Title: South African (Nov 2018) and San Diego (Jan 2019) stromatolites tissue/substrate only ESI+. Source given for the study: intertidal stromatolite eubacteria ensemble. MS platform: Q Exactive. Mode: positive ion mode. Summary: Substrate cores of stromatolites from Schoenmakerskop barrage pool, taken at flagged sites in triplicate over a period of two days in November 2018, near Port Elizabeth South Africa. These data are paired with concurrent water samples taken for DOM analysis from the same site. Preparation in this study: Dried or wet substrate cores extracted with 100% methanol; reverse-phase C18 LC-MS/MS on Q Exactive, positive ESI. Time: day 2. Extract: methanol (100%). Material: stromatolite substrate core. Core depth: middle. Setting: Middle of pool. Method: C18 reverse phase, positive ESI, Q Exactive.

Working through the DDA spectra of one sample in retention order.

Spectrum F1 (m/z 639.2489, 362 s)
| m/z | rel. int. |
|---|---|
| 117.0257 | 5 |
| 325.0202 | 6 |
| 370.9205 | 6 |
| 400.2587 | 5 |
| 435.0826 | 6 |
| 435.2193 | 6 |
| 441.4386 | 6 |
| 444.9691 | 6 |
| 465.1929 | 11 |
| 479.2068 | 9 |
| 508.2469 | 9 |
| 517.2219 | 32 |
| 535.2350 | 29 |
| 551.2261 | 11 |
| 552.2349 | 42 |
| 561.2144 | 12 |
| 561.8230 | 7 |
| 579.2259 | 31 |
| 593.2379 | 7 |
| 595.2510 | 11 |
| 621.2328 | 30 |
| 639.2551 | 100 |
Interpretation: Unknown.

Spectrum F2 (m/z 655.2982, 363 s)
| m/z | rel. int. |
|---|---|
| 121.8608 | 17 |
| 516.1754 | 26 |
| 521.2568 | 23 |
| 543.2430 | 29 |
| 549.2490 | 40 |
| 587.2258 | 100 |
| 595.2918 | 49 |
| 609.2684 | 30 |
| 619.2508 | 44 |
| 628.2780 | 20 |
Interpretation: Unassigned.

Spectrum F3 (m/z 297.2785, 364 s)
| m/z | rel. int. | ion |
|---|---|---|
| 79.0544 | 4 | C6H7+ |
| 81.0701 | 11 | C6H9+ |
| 83.0492 | 8 | C5H7O+ |
| 83.0855 | 8 | C6H11+ |
| 85.1013 | 9 | C6H13+ |
| 93.0701 | 2 | C7H9+ |
| 95.0855 | 18 | C7H11+ |
| 97.1011 | 7 | C7H13+ |
| 101.0597 | 7 | C5H9O2+ |
| 107.0854 | 3 | C8H11+ |
| 109.1009 | 8 | C8H13+ |
| 111.1165 | 3 | C8H15+ |
| 121.1012 | 3 |  |
| 123.1167 | 5 | C9H15+ |
| 135.1160 | 2 | C10H15+ |
| 214.9182 | 2 |  |
| 232.9281 | 4 |  |
| 250.1803 | 2 |  |
| 250.9392 | 6 |  |
| 279.2679 | 3 | C19H35O+ |
| 297.2788 | 100 | precursor |
Interpretation: Composition C19H37O2+; not identified further. Estimated probability 1.00.

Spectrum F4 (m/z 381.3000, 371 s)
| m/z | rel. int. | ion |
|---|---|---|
| 81.0701 | 16 | C6H9+ |
| 93.0701 | 7 | C7H9+ |
| 95.0855 | 14 | C7H11+ |
| 99.0804 | 12 | C6H11O+ |
| 105.0699 | 9 | C8H9+ |
| 109.0646 | 9 | C7H9O+ |
| 109.1013 | 10 | C8H13+ |
| 119.0856 | 13 | C9H11+ |
| 123.1171 | 7 | C9H15+ |
| 133.1012 | 6 | C10H13+ |
| 147.1167 | 8 | C11H15+ |
| 161.1324 | 9 | C12H17+ |
| 165.1275 | 53 | C11H17O+ |
| 175.1476 | 8 | C13H19+ |
| 177.1273 | 6 | C12H17O+ |
| 237.2219 | 15 | C16H29O+ |
| 317.2845 | 24 | C22H37O+ |
| 345.2391 | 7 |  |
| 345.2794 | 100 | C23H37O2+ |
| 349.2752 | 6 |  |
| 363.2889 | 90 | C23H39O3+ |
| 363.3318 | 6 |  |
Interpretation: Composition C23H41O4+; not identified further. Estimated probability 0.99.

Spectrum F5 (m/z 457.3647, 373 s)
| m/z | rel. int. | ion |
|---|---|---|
| 83.0603 | 5 | C4H7N2+ |
| 84.0446 | 38 | C4H6NO+ |
| 97.1014 | 3 |  |
| 101.0708 | 9 | C4H9N2O+ |
| 129.0659 | 20 | C5H9N2O2+ |
| 130.0499 | 100 | C5H8NO3+ |
| 147.0765 | 27 | C5H11N2O3+ |
| 275.2734 | 4 |  |
| 293.2836 | 7 | C20H37O+ |
| 310.3107 | 7 | C20H40NO+ |
| 328.3221 | 3 |  |
| 422.3261 | 4 | C25H44NO4+ |
Interpretation: C25H49N2O5+; most likely C25H48N2O5 as [M+H]+. No structure assigned. Estimated probability 1.00.
Candidates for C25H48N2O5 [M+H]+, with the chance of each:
CCCCCCCCCCCCCCCCCC(O)CC(=O)NC(CCC(N)=O)C(=O)O (in silico) 0.20
something else 0.80

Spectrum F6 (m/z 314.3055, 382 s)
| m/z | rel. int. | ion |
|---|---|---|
| 81.0701 | 15 | C6H9+ |
| 83.0856 | 9 | C6H11+ |
| 85.1014 | 10 | C6H13+ |
| 90.0549 | 8 |  |
| 91.1152 | 5 |  |
| 95.0856 | 25 | C7H11+ |
| 97.1012 | 11 | C7H13+ |
| 109.1012 | 19 | C8H13+ |
| 110.1344 | 5 |  |
| 111.1169 | 9 | C8H15+ |
| 123.1166 | 8 | C9H15+ |
| 296.2950 | 23 | C19H38NO+ |
| 297.2786 | 73 | C19H37O2+ |
| 314.3058 | 100 | precursor |
Interpretation: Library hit: Heptadecanoyl Ethanolamide; C19H39NO2; [M+H]+; CCCCCCCCCCCCCCCCC(=O)NCCO. The spectrum does not place double bonds or branches.

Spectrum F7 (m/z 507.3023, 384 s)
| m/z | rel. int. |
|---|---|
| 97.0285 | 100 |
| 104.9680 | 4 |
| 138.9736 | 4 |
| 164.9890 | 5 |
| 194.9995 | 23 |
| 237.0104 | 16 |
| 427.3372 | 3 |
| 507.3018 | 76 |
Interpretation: No annotation.

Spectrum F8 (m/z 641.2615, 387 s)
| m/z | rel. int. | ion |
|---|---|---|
| 390.1823 | 4 |  |
| 453.2260 | 4 |  |
| 467.2093 | 4 |  |
| 481.2226 | 17 |  |
| 495.2373 | 19 |  |
| 505.2195 | 4 |  |
| 521.2168 | 5 |  |
| 525.2471 | 14 |  |
| 539.2295 | 14 | C31H31N4O5+ |
| 548.2071 | 4 |  |
| 549.2123 | 11 | C32H29N4O5+ |
| 553.2439 | 14 | C32H33N4O5+ |
| 554.2524 | 100 | C34H36NO6+ |
| 563.2300 | 5 |  |
| 581.2390 | 14 | C33H33N4O6+ |
| 609.2328 | 11 | C34H33N4O7+ |
| 623.2495 | 19 | C35H35N4O7+ |
| 641.2616 | 35 | precursor |
Interpretation: C35H37N4O8+; most likely C35H36N4O8 as [M+H]+. No structure assigned. Estimated probability 0.96.

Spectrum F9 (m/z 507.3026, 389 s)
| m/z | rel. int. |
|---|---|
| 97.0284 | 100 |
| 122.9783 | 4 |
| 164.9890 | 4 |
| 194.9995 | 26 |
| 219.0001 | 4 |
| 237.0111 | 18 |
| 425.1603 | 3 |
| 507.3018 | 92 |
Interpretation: No annotation.

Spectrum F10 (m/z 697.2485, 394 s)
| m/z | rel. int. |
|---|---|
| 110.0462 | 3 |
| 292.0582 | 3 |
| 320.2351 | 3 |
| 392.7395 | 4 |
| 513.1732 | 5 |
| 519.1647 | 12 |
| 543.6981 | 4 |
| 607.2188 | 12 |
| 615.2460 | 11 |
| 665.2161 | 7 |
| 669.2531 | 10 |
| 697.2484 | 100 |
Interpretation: Not annotated.

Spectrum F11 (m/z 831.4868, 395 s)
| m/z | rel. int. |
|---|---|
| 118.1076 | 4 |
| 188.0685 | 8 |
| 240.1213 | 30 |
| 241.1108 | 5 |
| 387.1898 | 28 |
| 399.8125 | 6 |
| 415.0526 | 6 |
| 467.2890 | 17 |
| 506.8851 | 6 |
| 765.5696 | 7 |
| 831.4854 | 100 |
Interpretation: Unassigned.

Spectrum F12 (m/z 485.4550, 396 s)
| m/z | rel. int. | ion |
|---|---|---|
| 81.0700 | 77 | C6H9+ |
| 83.0856 | 55 | C6H11+ |
| 93.0700 | 13 | C7H9+ |
| 95.0855 | 100 | C7H11+ |
| 97.0647 | 8 | C6H9O+ |
| 97.1011 | 59 | C7H13+ |
| 107.0856 | 8 | C8H11+ |
| 109.1011 | 65 | C8H13+ |
| 111.1167 | 35 | C8H15+ |
| 121.1011 | 17 |  |
| 123.1165 | 40 | C9H15+ |
| 125.1323 | 9 | C9H17+ |
| 135.1169 | 23 | C10H15+ |
| 137.1322 | 14 | C10H17+ |
| 149.1323 | 13 | C11H17+ |
| 163.1483 | 12 | C12H19+ |
| 371.3674 | 11 | C27H47+ |
| 377.3763 | 7 |  |
| 389.3780 | 36 | C27H49O+ |
| 413.4138 | 14 | C30H53+ |
| 431.4247 | 23 | C30H55O+ |
| 449.4339 | 16 | C30H57O2+ |
Interpretation: C30H61O4+; most likely C30H60O4 as [M+H]+. No structure assigned. Estimated probability 0.92.
Candidates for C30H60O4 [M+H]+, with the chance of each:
2-[1,2,2-tris(2-hydroxyethyl)cyclodocosyl]ethanol, OCCC1(CCO)CCCCCCCCCCCCCCCCCCCCC1(CCO)CCO 0.20
CC(O)CC(O)CCCCCCCCCCCCCCCCCCCCCCCCCC(=O)O (in silico) 0.04
something else 0.76

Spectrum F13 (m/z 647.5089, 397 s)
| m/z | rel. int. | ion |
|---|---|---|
| 81.0700 | 84 | C6H9+ |
| 83.0856 | 63 | C6H11+ |
| 95.0855 | 100 | C7H11+ |
| 97.1011 | 72 | C7H13+ |
| 107.0855 | 12 | C8H11+ |
| 109.1012 | 83 | C8H13+ |
| 111.1167 | 37 | C8H15+ |
| 121.1012 | 24 |  |
| 123.1167 | 47 | C9H15+ |
| 125.1323 | 15 | C9H17+ |
| 135.1167 | 25 | C10H15+ |
| 137.1324 | 20 | C10H17+ |
| 149.1324 | 19 | C11H17+ |
| 151.1481 | 12 | C11H19+ |
| 371.3678 | 18 |  |
| 377.3770 | 11 | C26H49O+ |
| 387.3972 | 11 |  |
| 389.3778 | 62 |  |
| 413.4139 | 31 |  |
| 423.4193 | 19 | C28H55O2+ |
| 431.4246 | 59 |  |
| 449.4351 | 82 | C30H57O2+ |
Interpretation: C36H71O9+; most likely C36H70O9 as [M+H]+. No structure assigned. Estimated probability 0.94.
Candidates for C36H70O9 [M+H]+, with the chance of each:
CC(O)CC(O)CCCCCCCCCCCCCCCCCCCCCCCC(=O)CCOC1OC(CO)C(O)C(O)C1O 0.11
something else 0.89

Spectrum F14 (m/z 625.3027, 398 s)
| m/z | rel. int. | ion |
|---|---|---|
| 90.0457 | 1 |  |
| 98.0935 | 1 |  |
| 176.0749 | 1 |  |
| 244.2238 | 1 |  |
| 421.2369 | 2 | C27H33O4+ |
| 465.2266 | 9 |  |
| 479.2435 | 14 | C30H31N4O2+ |
| 480.2503 | 2 |  |
| 492.2547 | 2 | C33H34NO3+ |
| 493.2590 | 4 |  |
| 533.2551 | 3 | C33H33N4O3+ |
| 537.2520 | 4 | C34H35NO5+• |
| 551.2666 | 6 |  |
| 552.2723 | 23 |  |
| 565.2803 | 20 | C34H37N4O4+ |
| 566.2964 | 2 |  |
| 625.3019 | 100 | precursor |
Interpretation: C36H41N4O6+; most likely C36H40N4O6 as [M+H]+. No structure assigned. Estimated probability 0.91.
Candidates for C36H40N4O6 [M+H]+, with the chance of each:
COC(=O)CCC1=C(C)c2cc3[nH]c(cc3C)cc3[nH]c(cc4nc(cc1n2)C(CCC(=O)OC)=C4C)c(CCC(=O)OC)c3C 0.10
COC(=O)CCC1=C(C)c2cc3[nH]c(cc4[nH]c(cc5nc(cc1n2)C(CCC(=O)OC)=C5C)c(=C(C)O)c4C)c(=C(C)O)c3C 0.03
something else 0.87

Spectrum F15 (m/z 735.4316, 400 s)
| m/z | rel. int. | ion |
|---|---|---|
| 86.0966 | 14 | C5H12N+ |
| 105.0702 | 9 | C8H9+ |
| 120.0807 | 100 | C8H10N+ |
| 158.1178 | 4 |  |
| 188.1432 | 51 | C13H18N+ |
| 216.1385 | 5 | C14H18NO+ |
| 220.0970 | 6 | C12H14NO3+ |
| 228.1957 | 8 | C13H26NO2+ |
| 234.1493 | 9 | C14H20NO2+ |
| 288.1595 | 10 | C17H22NO3+ |
| 305.1859 | 27 | C17H25N2O3+ |
| 333.1795 | 6 | C18H25N2O4+ |
| 358.2375 | 6 | C22H32NO3+ |
| 373.2478 | 17 | C22H33N2O3+ |
| 375.2645 | 14 | C22H35N2O3+ |
| 401.2444 | 8 | C23H33N2O4+ |
| 443.3238 | 4 |  |
| 471.3234 | 6 | C28H43N2O4+ |
| 560.3685 | 4 |  |
| 707.4358 | 24 | C40H59N4O7+ |
Interpretation: C41H59N4O8+; most likely C41H58N4O8 as [M+H]+. No structure assigned. Estimated probability 0.96.

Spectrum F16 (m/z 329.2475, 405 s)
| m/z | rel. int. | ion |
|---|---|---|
| 81.0701 | 16 | C6H9+ |
| 91.0542 | 15 | C7H7+ |
| 93.0699 | 22 | C7H9+ |
| 95.0856 | 18 | C7H11+ |
| 105.0698 | 16 | C8H9+ |
| 107.0854 | 18 | C8H11+ |
| 109.1012 | 15 | C8H13+ |
| 119.0855 | 20 | C9H11+ |
| 121.1012 | 25 |  |
| 131.0853 | 22 | C10H11+ |
| 133.1012 | 21 | C10H13+ |
| 135.1164 | 13 | C10H15+ |
| 145.1015 | 16 | C11H13+ |
| 147.1167 | 20 | C11H15+ |
| 159.1167 | 12 | C12H15+ |
| 161.1322 | 21 | C12H17+ |
| 173.1315 | 13 | C13H17+ |
| 175.1483 | 17 | C13H19+ |
| 201.1627 | 14 |  |
| 215.1802 | 13 | C16H23+ |
| 311.2369 | 13 | C22H31O+ |
| 329.2474 | 100 | precursor |
Interpretation: Composition C22H33O2+; not identified further. Estimated probability 1.00.

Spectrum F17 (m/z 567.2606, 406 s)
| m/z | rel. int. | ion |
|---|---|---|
| 95.0849 | 3 | C7H11+ |
| 122.1330 | 3 |  |
| 373.2117 | 6 | C21H29N2O4+ |
| 435.2155 | 5 | C27H31O5+ |
| 448.2335 | 3 |  |
| 465.2259 | 5 | C26H31N3O5+• |
| 476.2214 | 5 | C32H30NO3+ |
| 477.2664 | 4 | C31H33N4O+ |
| 493.2550 | 4 |  |
| 493.4849 | 3 |  |
| 495.2726 | 5 |  |
| 523.2722 | 24 | C32H35N4O3+ |
| 538.2571 | 12 | C32H34N4O4+• |
| 539.2646 | 7 | C32H35N4O4+ |
| 549.2496 | 27 | C33H33N4O4+ |
| 567.2601 | 100 | precursor |
Interpretation: C33H35N4O5+; most likely C33H34N4O5 as [M+H]+. No structure assigned. Estimated probability 0.94.
Candidates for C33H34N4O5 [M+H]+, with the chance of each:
C=Cc1c2[nH]c(c1C)C=C1NC(=C3c4[nH]c(c(C)c4C(=O)C3C(=O)O)C=c3[nH]c(c(C)c3C)=C2)C(CCC(=O)O)C1C 0.08
C=CC1=c2cc(C)c([nH]2)=Cc2[nH]c(c(CCC(=O)O)c2C)C=c2[nH]c(c(C)c2CCC(=O)O)=C(C=O)c2cc(C)c1[nH]2 0.04
something else 0.88

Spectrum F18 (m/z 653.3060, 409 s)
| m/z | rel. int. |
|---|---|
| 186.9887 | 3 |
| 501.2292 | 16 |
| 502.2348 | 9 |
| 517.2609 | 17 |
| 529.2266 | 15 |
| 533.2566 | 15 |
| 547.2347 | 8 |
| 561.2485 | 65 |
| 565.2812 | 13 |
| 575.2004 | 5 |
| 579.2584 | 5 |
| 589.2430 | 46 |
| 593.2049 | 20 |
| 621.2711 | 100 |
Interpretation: Not annotated.

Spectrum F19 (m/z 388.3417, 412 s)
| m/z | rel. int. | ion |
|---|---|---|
| 83.0855 | 5 | C6H11+ |
| 97.1011 | 7 | C7H13+ |
| 106.0498 | 14 | C3H8NO3+ |
| 118.0495 | 14 | C4H8NO3+ |
| 121.0648 | 4 |  |
| 268.2996 | 72 | C18H38N+ |
| 356.3158 | 100 | C21H42NO3+ |
| 388.3414 | 4 | precursor |
Interpretation: Composition C22H46NO4+; not identified further. Estimated probability 0.98.

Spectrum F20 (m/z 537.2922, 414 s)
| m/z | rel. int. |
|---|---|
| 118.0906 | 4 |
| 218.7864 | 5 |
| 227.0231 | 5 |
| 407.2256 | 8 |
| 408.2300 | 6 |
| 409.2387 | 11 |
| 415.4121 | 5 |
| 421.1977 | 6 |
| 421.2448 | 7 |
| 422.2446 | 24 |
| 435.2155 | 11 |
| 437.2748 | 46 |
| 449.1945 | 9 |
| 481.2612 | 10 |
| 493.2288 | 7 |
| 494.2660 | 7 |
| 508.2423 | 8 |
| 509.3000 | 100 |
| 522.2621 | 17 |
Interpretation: No confident match or formula.
